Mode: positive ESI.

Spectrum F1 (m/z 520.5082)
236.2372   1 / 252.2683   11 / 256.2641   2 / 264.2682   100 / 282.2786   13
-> Cer 18:1;O2/16:0, C34H67NO3, [M+H-H2O]+; ceramide by its class-specific fragments. Double-bond positions are not determined. RT 525 s.
Assigned peaks: 252.2683 C17H34N+; 264.2682 C18H34N+; 282.2786 C18H36NO+

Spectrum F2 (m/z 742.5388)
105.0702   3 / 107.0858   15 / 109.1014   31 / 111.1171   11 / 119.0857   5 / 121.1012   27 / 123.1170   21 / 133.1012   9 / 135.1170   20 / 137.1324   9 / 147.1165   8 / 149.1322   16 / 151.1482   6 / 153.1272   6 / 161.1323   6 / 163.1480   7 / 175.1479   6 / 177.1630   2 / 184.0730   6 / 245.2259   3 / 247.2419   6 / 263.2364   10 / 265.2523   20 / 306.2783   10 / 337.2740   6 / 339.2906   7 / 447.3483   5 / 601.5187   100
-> Precursor ion composition C41H77NO8P+; no structure assigned. RT 473 s.
Assigned peaks: 107.0858 C8H11+; 109.1014 C8H13+; 111.1171 C8H15+; 119.0857 C9H11+; 123.1170 C9H15+; 133.1012 C10H13+; 135.1170 C10H15+; 137.1324 C10H17+; 147.1165 C11H15+; 149.1322 C11H17+; 151.1482 C11H19+; 153.1272 C10H17O+; 161.1323 C12H17+; 163.1480 C12H19+; 175.1479 C13H19+; 184.0730 C5H15NO4P+; 247.2419 C18H31+; 263.2364 C18H31O+; 265.2523 C18H33O+; 306.2783 C20H36NO+; 337.2740 C21H37O3+; 339.2906 C21H39O3+; 447.3483 C28H47O4+; 601.5187 C39H69O4+

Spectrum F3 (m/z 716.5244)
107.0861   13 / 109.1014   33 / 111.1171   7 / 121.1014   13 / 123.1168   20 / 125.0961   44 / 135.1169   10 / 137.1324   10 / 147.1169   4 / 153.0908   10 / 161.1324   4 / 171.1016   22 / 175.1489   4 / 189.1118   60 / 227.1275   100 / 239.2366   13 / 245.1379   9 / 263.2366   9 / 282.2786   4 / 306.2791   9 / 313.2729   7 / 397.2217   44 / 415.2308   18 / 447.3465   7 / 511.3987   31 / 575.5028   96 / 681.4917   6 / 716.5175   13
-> Level 3: PE 34:2 | C39H74NO8P | [M+H]+. RT 475 s.
Assigned peaks: 107.0861 C8H11+; 109.1014 C8H13+; 111.1171 C8H15+; 123.1168 C9H15+; 125.0961 C8H13O+; 135.1169 C10H15+; 137.1324 C10H17+; 153.0908 C9H13O2+; 171.1016 C9H15O3+; 189.1118 C9H17O4+; 227.1275 C12H19O4+; 239.2366 C16H31O+; 245.1379 C12H21O5+; 263.2366 C18H31O+; 282.2786 C18H36NO+; 306.2791 C20H36NO+; 313.2729 C19H37O3+; 447.3465 C28H47O4+; 575.5028 C37H67O4+; 716.5175 C39H75NO8P+ (precursor)

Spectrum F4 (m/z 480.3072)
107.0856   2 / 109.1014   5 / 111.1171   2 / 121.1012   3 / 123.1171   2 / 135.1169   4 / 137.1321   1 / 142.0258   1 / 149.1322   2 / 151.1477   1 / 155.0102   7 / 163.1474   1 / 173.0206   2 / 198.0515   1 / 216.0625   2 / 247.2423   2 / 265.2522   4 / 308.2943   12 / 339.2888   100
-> Fragments are those of a lysophosphatidylethanolamine. Mass fits LPE 18:1, C23H46NO7P, as [M+H]+. RT 325 s.
Assigned peaks: 109.1014 C8H13+; 155.0102 C3H8O5P+; 265.2522 C18H33O+; 308.2943 C20H38NO+; 339.2888 C21H39O3+

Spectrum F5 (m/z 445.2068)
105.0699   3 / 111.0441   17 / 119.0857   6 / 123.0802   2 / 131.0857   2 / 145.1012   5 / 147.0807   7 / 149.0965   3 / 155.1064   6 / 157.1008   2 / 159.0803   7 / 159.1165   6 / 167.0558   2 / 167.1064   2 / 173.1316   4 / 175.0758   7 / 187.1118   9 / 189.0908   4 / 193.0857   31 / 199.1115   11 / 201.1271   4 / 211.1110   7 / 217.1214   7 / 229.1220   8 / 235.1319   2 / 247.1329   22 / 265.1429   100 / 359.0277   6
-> C21H32O10, [M+H]+: CC(C=CC1(O)C2(C)COC1(C)CC(OC1OC(CO)C(O)C(O)C1O)C2)=CC(=O)O or an isomer (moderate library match). RT 132 s.
Assigned peaks: 105.0699 C8H9+; 111.0441 C6H7O2+; 119.0857 C9H11+; 123.0802 C8H11O+; 131.0857 C10H11+; 145.1012 C11H13+; 147.0807 C10H11O+; 149.0965 C10H13O+; 157.1008 C12H13+; 159.0803 C11H11O+; 159.1165 C12H15+; 173.1316 C13H17+; 175.0758 C11H11O2+; 187.1118 C13H15O+; 189.0908 C12H13O2+; 193.0857 C11H13O3+; 199.1115 C14H15O+; 201.1271 C14H17O+; 211.1110 C15H15O+; 217.1214 C14H17O2+; 229.1220 C15H17O2+; 247.1329 C15H19O3+; 265.1429 C15H21O4+

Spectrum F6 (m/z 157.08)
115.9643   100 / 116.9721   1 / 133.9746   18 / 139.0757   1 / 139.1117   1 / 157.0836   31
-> No confident match or formula. RT 492 s.

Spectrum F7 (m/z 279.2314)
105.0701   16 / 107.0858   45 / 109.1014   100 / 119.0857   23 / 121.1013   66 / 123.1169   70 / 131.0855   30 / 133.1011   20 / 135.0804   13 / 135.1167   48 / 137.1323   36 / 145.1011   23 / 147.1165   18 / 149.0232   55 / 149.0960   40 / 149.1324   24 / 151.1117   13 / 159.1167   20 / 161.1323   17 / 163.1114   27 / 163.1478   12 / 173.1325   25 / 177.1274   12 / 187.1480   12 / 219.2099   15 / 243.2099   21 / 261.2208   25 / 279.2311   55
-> Level 3: C18H30O2 | [M+H]+ | FA 18:3 or isomer. RT 262 s.
Assigned peaks: 105.0701 C8H9+; 107.0858 C8H11+; 109.1014 C8H13+; 119.0857 C9H11+; 123.1169 C9H15+; 131.0855 C10H11+; 133.1011 C10H13+; 135.0804 C9H11O+; 135.1167 C10H15+; 137.1323 C10H17+; 145.1011 C11H13+; 147.1165 C11H15+; 149.0960 C10H13O+; 149.1324 C11H17+; 161.1323 C12H17+; 163.1114 C11H15O+; 163.1478 C12H19+; 177.1274 C12H17O+; 219.2099 C16H27+; 243.2099 C18H27+; 261.2208 C18H29O+; 279.2311 C18H31O2+ (precursor)

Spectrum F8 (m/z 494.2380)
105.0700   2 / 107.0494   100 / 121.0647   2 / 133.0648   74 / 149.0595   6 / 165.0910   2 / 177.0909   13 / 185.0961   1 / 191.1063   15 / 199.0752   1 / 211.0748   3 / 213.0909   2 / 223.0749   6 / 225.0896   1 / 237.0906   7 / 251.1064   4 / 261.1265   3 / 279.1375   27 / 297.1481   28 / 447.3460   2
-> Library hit: 1,7-bis(4-hydroxyphenyl)-5-[(2R,3R,4S,5S,6R)-3,4,5-trihydroxy-6-(hydroxymethyl)oxan-2-yl]oxyheptan-3-one; C25H32O9; [M+NH4]+; O(C(CCc1ccc(O)cc1)CC(=O)CCc1ccc(O)cc1)C1OC(CO)C(O)C(O)C1O. Isomers are not excluded. RT 177 s.
Assigned peaks: 105.0700 C8H9+; 107.0494 C7H7O+; 121.0647 C8H9O+; 133.0648 C9H9O+; 149.0595 C9H9O2+; 165.0910 C10H13O2+; 177.0909 C11H13O2+; 191.1063 C12H15O2+; 297.1481 C19H21O3+

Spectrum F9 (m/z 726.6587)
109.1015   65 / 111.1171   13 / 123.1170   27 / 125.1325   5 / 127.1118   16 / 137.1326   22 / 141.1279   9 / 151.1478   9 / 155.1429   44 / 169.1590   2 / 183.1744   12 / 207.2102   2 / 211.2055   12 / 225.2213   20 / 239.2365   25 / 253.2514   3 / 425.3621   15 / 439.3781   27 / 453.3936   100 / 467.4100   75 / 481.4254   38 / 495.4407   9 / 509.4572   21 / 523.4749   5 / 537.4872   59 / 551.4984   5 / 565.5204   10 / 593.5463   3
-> Lipid: TG 41:0 (C44H84O6, [M+NH4]+). RT 598 s.
Assigned peaks: 109.1015 C8H13+; 111.1171 C8H15+; 123.1170 C9H15+; 125.1325 C9H17+; 127.1118 C8H15O+; 137.1326 C10H17+; 141.1279 C9H17O+; 151.1478 C11H19+; 155.1429 C10H19O+; 183.1744 C12H23O+; 211.2055 C14H27O+; 225.2213 C15H29O+; 239.2365 C16H31O+; 425.3621 C26H49O4+; 439.3781 C27H51O4+; 453.3936 C28H53O4+; 467.4100 C29H55O4+; 481.4254 C30H57O4+; 495.4407 C31H59O4+; 509.4572 C32H61O4+; 537.4872 C34H65O4+; 565.5204 C36H69O4+

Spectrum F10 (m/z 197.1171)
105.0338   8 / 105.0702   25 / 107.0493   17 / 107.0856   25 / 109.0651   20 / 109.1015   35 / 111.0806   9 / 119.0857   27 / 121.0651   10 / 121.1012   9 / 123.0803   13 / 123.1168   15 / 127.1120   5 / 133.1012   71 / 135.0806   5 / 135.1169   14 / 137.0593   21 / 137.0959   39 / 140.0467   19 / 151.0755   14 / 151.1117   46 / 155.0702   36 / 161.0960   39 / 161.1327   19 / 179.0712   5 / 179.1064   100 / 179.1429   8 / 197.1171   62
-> Tentative: Loliolide (C11H16O3, [M+H]+), CC1(C)CC(O)CC2(C)OC(=O)C=C12, or a close isomer. RT 141 s.
Assigned peaks: 105.0702 C8H9+; 107.0856 C8H11+; 109.0651 C7H9O+; 109.1015 C8H13+; 119.0857 C9H11+; 121.0651 C8H9O+; 123.0803 C8H11O+; 123.1168 C9H15+; 133.1012 C10H13+; 135.0806 C9H11O+; 135.1169 C10H15+; 137.0593 C8H9O2+; 137.0959 C9H13O+; 151.0755 C9H11O2+; 151.1117 C10H15O+; 161.0960 C11H13O+; 179.1064 C11H15O2+; 197.1171 C11H17O3+ (precursor)

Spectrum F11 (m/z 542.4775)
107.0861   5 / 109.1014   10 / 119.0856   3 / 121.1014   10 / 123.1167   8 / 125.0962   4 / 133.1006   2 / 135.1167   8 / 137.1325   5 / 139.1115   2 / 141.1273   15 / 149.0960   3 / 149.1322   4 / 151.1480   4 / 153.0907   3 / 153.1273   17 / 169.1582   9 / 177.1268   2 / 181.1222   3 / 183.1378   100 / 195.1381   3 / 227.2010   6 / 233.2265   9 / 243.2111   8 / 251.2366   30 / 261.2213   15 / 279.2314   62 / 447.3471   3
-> No confident match or formula. RT 497 s.

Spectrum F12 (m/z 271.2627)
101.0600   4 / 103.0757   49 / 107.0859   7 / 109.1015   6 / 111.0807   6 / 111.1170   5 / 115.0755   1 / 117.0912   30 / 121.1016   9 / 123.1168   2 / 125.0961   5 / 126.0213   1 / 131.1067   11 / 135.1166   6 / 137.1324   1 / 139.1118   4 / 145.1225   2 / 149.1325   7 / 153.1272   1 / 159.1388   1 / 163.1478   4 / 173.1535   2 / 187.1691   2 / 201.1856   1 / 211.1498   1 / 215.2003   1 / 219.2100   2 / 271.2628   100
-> Formula C17H34O2, ion [M+H]+. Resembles Methyl hexadecanoate (C(CCCCC)CCCCCCCCCC(=O)OC) but not peak for peak; possibly an isomer. Shorthand FA 16:0 methyl ester. Chain, branch and double-bond positions are not determined. RT 467 s.
Assigned peaks: 101.0600 C5H9O2+; 103.0757 C5H11O2+; 107.0859 C8H11+; 109.1015 C8H13+; 111.0807 C7H11O+; 111.1170 C8H15+; 115.0755 C6H11O2+; 117.0912 C6H13O2+; 123.1168 C9H15+; 125.0961 C8H13O+; 131.1067 C7H15O2+; 135.1166 C10H15+; 139.1118 C9H15O+; 145.1225 C8H17O2+; 149.1325 C11H17+; 159.1388 C9H19O2+; 173.1535 C10H21O2+; 187.1691 C11H23O2+; 201.1856 C12H25O2+; 219.2100 C16H27+; 271.2628 C17H35O2+ (precursor)

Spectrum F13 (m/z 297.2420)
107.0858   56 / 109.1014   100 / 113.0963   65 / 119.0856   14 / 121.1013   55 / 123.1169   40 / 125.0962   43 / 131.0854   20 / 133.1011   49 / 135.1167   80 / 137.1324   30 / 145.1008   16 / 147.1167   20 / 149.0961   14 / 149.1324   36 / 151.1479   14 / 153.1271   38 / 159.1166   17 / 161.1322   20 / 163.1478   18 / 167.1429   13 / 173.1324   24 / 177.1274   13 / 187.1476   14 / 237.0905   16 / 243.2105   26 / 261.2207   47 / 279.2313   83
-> Tentative: FA 18:2;O (C18H32O3, [M+H]+). RT 265 s.
Assigned peaks: 107.0858 C8H11+; 109.1014 C8H13+; 113.0963 C7H13O+; 123.1169 C9H15+; 125.0962 C8H13O+; 131.0854 C10H11+; 133.1011 C10H13+; 135.1167 C10H15+; 137.1324 C10H17+; 145.1008 C11H13+; 147.1167 C11H15+; 149.0961 C10H13O+; 149.1324 C11H17+; 151.1479 C11H19+; 153.1271 C10H17O+; 159.1166 C12H15+; 161.1322 C12H17+; 163.1478 C12H19+; 243.2105 C18H27+; 261.2207 C18H29O+; 279.2313 C18H31O2+

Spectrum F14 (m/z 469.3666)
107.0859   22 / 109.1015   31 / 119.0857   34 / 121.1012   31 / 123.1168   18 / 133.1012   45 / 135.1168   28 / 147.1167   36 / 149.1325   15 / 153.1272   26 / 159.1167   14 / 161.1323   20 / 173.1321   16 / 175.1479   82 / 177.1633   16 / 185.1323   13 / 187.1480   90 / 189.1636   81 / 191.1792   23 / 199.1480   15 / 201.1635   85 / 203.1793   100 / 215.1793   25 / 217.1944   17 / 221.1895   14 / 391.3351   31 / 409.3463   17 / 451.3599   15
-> C31H48O3, [M+H]+: methyl betulonate or an isomer (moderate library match). C=C(C)C1CCC2(C(=O)OC)CCC3(C)C(CCC4C5(C)CCC(=O)C(C)(C)C5CCC43C)C12. RT 436 s.
Assigned peaks: 107.0859 C8H11+; 109.1015 C8H13+; 119.0857 C9H11+; 123.1168 C9H15+; 133.1012 C10H13+; 135.1168 C10H15+; 147.1167 C11H15+; 149.1325 C11H17+; 159.1167 C12H15+; 161.1323 C12H17+; 173.1321 C13H17+; 175.1479 C13H19+; 177.1633 C13H21+; 185.1323 C14H17+; 187.1480 C14H19+; 189.1636 C14H21+; 191.1792 C14H23+; 199.1480 C15H19+; 201.1635 C15H21+; 203.1793 C15H23+; 215.1793 C16H23+; 221.1895 C15H25O+; 391.3351 C29H43+; 409.3463 C29H45O+

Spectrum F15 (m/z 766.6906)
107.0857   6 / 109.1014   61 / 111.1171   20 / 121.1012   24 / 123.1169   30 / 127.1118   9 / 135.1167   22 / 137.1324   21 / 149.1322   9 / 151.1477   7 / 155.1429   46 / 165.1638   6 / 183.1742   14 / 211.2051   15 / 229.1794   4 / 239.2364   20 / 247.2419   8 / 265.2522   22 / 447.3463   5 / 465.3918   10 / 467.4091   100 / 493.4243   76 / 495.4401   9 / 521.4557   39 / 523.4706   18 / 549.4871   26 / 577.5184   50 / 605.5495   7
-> triacylglycerol; TG 44:1; C47H88O6; [M+NH4]+. RT 659 s.
Assigned peaks: 107.0857 C8H11+; 109.1014 C8H13+; 111.1171 C8H15+; 123.1169 C9H15+; 127.1118 C8H15O+; 135.1167 C10H15+; 137.1324 C10H17+; 149.1322 C11H17+; 151.1477 C11H19+; 155.1429 C10H19O+; 165.1638 C12H21+; 183.1742 C12H23O+; 211.2051 C14H27O+; 229.1794 C13H25O3+; 239.2364 C16H31O+; 247.2419 C18H31+; 265.2522 C18H33O+; 465.3918 C29H53O4+; 467.4091 C29H55O4+; 493.4243 C31H57O4+; 495.4401 C31H59O4+; 521.4557 C33H61O4+; 523.4706 C33H63O4+; 549.4871 C35H65O4+; 577.5184 C37H69O4+; 605.5495 C39H73O4+

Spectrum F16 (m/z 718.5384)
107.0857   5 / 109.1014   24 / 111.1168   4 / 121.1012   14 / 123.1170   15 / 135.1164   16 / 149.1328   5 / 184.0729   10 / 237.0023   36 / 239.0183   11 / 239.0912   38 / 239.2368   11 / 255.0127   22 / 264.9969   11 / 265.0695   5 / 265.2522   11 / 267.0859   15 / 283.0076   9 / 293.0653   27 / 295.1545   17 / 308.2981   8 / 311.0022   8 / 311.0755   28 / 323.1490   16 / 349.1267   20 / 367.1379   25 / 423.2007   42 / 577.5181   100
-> The ion is best explained as C39H77NO8P+. RT 465 s.
Assigned peaks: 107.0857 C8H11+; 109.1014 C8H13+; 111.1168 C8H15+; 123.1170 C9H15+; 135.1164 C10H15+; 149.1328 C11H17+; 184.0729 C5H15NO4P+; 239.0912 C12H15O5+; 239.2368 C16H31O+; 265.2522 C18H33O+; 295.1545 C16H23O5+; 577.5181 C37H69O4+

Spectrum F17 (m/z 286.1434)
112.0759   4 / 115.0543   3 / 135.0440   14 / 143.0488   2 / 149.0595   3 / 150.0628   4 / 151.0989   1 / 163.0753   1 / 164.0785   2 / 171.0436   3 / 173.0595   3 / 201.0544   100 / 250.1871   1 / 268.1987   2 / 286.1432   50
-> [M+H]+ of Piperine (C17H19NO3); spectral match. C(C=Cc1ccc2c(c1)OCO2)=CC(=O)N1CCCCC1 Regioisomers cannot be ruled out by MS2. RT 266 s.
Assigned peaks: 112.0759 C6H10NO+ (*C(=O)N1CCCCC1); 115.0543 C9H7+; 135.0440 C8H7O2+; 143.0488 C10H7O+; 171.0436 C11H7O2+; 173.0595 C11H9O2+ (*C=CC=Cc1ccc2c(c1)OCO2); 201.0544 C12H9O3+ (*C(=O)C=CC=Cc1ccc2c(c1)OCO2); 286.1432 C17H20NO3+ (precursor)

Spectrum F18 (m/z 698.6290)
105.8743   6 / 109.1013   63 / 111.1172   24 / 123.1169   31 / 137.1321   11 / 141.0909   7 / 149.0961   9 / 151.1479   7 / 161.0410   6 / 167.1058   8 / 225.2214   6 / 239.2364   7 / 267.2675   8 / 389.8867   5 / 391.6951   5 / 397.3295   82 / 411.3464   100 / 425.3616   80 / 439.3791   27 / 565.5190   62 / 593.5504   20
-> [M+NH4]+ of TG 39:0, C42H80O6 (rule-based lipid annotation). Only the total of carbons and double bonds is known. RT 503 s.
Assigned peaks: 109.1013 C8H13+; 111.1172 C8H15+; 123.1169 C9H15+; 137.1321 C10H17+; 141.0909 C8H13O2+; 149.0961 C10H13O+; 151.1479 C11H19+; 167.1058 C10H15O2+; 225.2214 C15H29O+; 239.2364 C16H31O+; 267.2675 C18H35O+; 397.3295 C24H45O4+; 411.3464 C25H47O4+; 425.3616 C26H49O4+; 439.3791 C27H51O4+; 565.5190 C36H69O4+; 593.5504 C38H73O4+

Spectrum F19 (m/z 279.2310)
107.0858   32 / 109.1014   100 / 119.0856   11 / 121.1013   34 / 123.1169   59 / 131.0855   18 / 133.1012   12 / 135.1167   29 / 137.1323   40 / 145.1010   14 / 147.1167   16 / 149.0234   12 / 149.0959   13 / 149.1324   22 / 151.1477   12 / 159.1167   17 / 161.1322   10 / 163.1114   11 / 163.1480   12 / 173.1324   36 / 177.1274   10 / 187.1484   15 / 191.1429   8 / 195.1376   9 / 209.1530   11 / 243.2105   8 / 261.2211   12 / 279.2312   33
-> C18H30O2, [M+H]+: FA 18:3 or an isomer (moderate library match). RT 320 s.
Assigned peaks: 107.0858 C8H11+; 109.1014 C8H13+; 119.0856 C9H11+; 123.1169 C9H15+; 131.0855 C10H11+; 133.1012 C10H13+; 135.1167 C10H15+; 137.1323 C10H17+; 145.1010 C11H13+; 147.1167 C11H15+; 149.1324 C11H17+; 151.1477 C11H19+; 161.1322 C12H17+; 163.1114 C11H15O+; 163.1480 C12H19+; 177.1274 C12H17O+; 191.1429 C13H19O+; 195.1376 C12H19O2+; 209.1530 C13H21O2+; 243.2105 C18H27+; 261.2211 C18H29O+; 279.2312 C18H31O2+ (precursor)

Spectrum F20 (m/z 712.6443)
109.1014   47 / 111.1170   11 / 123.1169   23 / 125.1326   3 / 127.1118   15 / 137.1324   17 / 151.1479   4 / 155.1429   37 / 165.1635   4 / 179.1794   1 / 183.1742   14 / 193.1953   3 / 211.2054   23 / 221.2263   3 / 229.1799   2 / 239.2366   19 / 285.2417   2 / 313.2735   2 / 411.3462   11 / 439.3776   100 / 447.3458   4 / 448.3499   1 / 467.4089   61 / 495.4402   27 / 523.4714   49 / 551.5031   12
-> [M+NH4]+ of TG 40:0, C43H82O6 (rule-based lipid annotation). Only the total of carbons and double bonds is known. RT 543 s.
Assigned peaks: 109.1014 C8H13+; 111.1170 C8H15+; 123.1169 C9H15+; 127.1118 C8H15O+; 137.1324 C10H17+; 151.1479 C11H19+; 155.1429 C10H19O+; 183.1742 C12H23O+; 211.2054 C14H27O+; 239.2366 C16H31O+; 411.3462 C25H47O4+; 439.3776 C27H51O4+; 467.4089 C29H55O4+; 495.4402 C31H59O4+; 523.4714 C33H63O4+; 551.5031 C35H67O4+

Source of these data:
The study covers: Homo sapiens, Felis catus
Instrument: qExactive
Method: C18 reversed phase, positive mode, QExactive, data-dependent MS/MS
Extract: 70% methanol swab extract
Study: Fermentation Festival Samples GNPS
Keywords: Fermentation
MassIVE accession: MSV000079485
